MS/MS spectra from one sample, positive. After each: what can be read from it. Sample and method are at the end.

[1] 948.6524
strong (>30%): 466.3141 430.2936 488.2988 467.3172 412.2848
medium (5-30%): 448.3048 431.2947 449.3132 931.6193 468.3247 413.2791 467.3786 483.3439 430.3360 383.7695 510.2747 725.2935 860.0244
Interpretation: The ion is C52H90N3O12+. This ion alone may not settle the call. Confidence 0.94. Retention 306 s.
Peak formulas, by exact mass: 510.2747 C32H36N3O3+; 483.3439 C26H47N2O6+; 467.3786 C31H49NO2+•; 466.3141 C21H44N3O8+; 449.3132 C23H45O8+; 448.3048 C26H42NO5+; 430.3360 C30H42N2+•; 413.2791 C25H37N2O3+; 412.2848 C26H38NO3+

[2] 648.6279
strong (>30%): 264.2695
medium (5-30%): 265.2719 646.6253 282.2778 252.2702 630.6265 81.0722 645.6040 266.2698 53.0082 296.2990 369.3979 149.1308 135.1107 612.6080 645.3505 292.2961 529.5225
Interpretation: Cer 18:1;O2/24:1, C42H81NO3, [M+H]+; ceramide by its class-specific fragments. Retention 721 s.
Peak formulas, by exact mass: 612.6080 C42H78NO+ (2 H2O lost); 264.2695 C18H34N+; 252.2702 C17H34N+

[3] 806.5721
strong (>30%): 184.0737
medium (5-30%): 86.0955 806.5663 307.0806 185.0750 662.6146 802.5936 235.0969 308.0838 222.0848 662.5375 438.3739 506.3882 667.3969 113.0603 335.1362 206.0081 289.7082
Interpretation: [M+H]+ of PC 38:6, C46H80NO8P (rule-based lipid annotation). Retention 740 s.
Peak formulas, by exact mass: 806.5663 precursor; 438.3739 C30H48NO+; 235.0969 C13H15O4+; 113.0603 C6H9O2+

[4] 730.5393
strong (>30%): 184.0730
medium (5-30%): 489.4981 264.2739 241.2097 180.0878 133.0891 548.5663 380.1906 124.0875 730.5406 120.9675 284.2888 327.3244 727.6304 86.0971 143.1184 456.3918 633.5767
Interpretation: Lipid: PC 32:2 (C40H76NO8P, [M+H]+). Retention 751 s.
Peak formulas, by exact mass: 180.0878 C6H14NO5+; 86.0971 C5H12N+

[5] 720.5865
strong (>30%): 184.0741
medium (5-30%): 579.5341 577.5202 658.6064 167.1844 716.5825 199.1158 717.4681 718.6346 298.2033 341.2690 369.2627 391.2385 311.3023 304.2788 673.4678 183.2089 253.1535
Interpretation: ether phosphatidylcholine; PC O-32:0; C40H82NO7P; [M+H]+. Retention 751 s.
Peak formulas, by exact mass: 579.5341 C37H71O4+; 577.5202 C37H69O4+; 391.2385 C23H36O3P+; 341.2690 C20H37O4+

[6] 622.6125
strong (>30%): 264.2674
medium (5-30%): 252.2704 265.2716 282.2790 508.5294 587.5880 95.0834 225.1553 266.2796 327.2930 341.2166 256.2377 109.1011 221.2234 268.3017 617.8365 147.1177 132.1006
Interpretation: Level 3: Cer 18:1;O2/22:0 | C40H79NO3 | [M+H]+. Double-bond positions are not determined. Retention 762 s.
Peak formulas, by exact mass: 282.2790 C18H36NO+; 268.3017 C18H38N+; 147.1177 C11H15+; 109.1011 C8H13+

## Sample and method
Study organism: Homo sapiens
MS platform: maXis
Study design: Co-cultures of cystic fibrosis sputum samples with fermented food samples were grown in the WinCF system. Designs include fermented foods alone, sputum alone, sputum with food, and fermented foods at varying pH.
Material: fermented food
Food sample: FF13
Title: CF Sputum vs. Food
Keywords: sputum
Repository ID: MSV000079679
